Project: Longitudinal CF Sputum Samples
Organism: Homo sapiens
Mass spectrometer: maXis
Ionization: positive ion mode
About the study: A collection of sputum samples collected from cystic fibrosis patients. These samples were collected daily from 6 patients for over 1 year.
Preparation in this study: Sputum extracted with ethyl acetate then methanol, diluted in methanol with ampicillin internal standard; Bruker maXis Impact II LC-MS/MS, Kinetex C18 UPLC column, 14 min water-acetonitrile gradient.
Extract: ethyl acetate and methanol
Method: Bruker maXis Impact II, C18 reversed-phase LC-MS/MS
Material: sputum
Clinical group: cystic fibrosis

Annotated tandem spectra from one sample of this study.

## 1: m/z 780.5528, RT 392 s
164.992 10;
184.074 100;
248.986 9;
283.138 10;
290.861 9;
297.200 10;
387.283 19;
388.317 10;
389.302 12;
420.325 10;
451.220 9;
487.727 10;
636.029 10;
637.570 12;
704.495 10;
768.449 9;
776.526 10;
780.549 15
Level 3: PC 36:5 | C44H78NO8P | [M+H]+.
Peaks:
389.302 = C25H41O3+
451.220 = C24H36O6P+
704.495 = C41H71NO6P+ (C3H8O2 lost)
780.549 = precursor

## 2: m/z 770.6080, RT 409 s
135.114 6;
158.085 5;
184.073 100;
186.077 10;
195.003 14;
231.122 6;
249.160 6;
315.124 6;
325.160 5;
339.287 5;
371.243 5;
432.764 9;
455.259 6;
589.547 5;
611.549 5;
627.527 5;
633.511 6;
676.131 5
ether phosphatidylcholine; PC O-36:3; C44H84NO7P; [M+H]+.
Peaks:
195.003 = C5H8O6P+
249.160 = C12H26O3P+
339.287 = C21H39O3+
611.549 = C38H76O3P+ (C6H9NO4 lost)

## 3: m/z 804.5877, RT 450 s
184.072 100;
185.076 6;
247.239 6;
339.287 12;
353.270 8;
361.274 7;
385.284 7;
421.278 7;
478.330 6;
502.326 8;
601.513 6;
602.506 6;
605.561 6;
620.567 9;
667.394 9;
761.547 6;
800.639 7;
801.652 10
Precursor ion composition C47H83NO7P+; no structure assigned.
Peaks:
339.287 = C21H39O3+
361.274 = C23H37O3+
385.284 = C22H42O3P+
478.330 = C24H49NO6P+
502.326 = C26H49NO6P+
761.547 = C45H78O7P+ (C2H5N lost)

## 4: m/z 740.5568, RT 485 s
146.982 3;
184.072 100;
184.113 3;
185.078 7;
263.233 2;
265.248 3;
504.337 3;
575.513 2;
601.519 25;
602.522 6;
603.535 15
Likely formula C42H78NO7P ([M+H]+, ion C42H79NO7P+). Likely class: Glycerophospholipids. Confidence 0.93.
Peaks:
601.519 = C39H69O4+ (C3H10NO3P lost)
603.535 = C39H71O4+ (C3H8NO3P lost)

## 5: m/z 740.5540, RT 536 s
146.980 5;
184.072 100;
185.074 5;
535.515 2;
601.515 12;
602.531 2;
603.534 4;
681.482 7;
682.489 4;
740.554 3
Likely formula C42H78NO7P ([M+H]+, ion C42H79NO7P+). Likely class: Glycerophospholipids. Confidence 0.95.
Peaks:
601.515 = C39H69O4+ (C3H10NO3P lost)
603.534 = C39H71O4+ (C3H8NO3P lost)
681.482 = C39H70O7P+ (C3H9N lost)
740.554 = precursor

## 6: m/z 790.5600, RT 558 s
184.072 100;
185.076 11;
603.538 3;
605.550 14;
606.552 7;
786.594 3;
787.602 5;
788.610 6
Likely formula C42H80NO10P ([M+H]+, ion C42H81NO10P+). Confidence 0.90.
Peaks:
605.550 = C39H73O4+ (C3H8NO6P lost)

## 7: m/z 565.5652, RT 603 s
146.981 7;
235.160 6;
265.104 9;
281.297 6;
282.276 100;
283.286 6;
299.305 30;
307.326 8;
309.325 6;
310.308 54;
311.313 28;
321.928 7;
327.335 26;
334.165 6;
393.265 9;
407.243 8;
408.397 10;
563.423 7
Likely formula C36H72N2O2 ([M+H]+, ion C36H73N2O2+). Likely class: Fatty Acyls. Confidence 0.96.
Peaks:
281.297 = C18H37N2+
282.276 = C18H36NO+
299.305 = C18H39N2O+
309.325 = C20H41N2+
310.308 = C20H40NO+
327.335 = C20H43N2O+
Candidates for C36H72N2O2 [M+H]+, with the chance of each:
N-[2-(hexadecanoylamino)ethyl]octadecanamide, CCCCCCCCCCCCCCCCCC(=O)NCCNC(=O)CCCCCCCCCCCCCCC: 0.61
other: 0.39
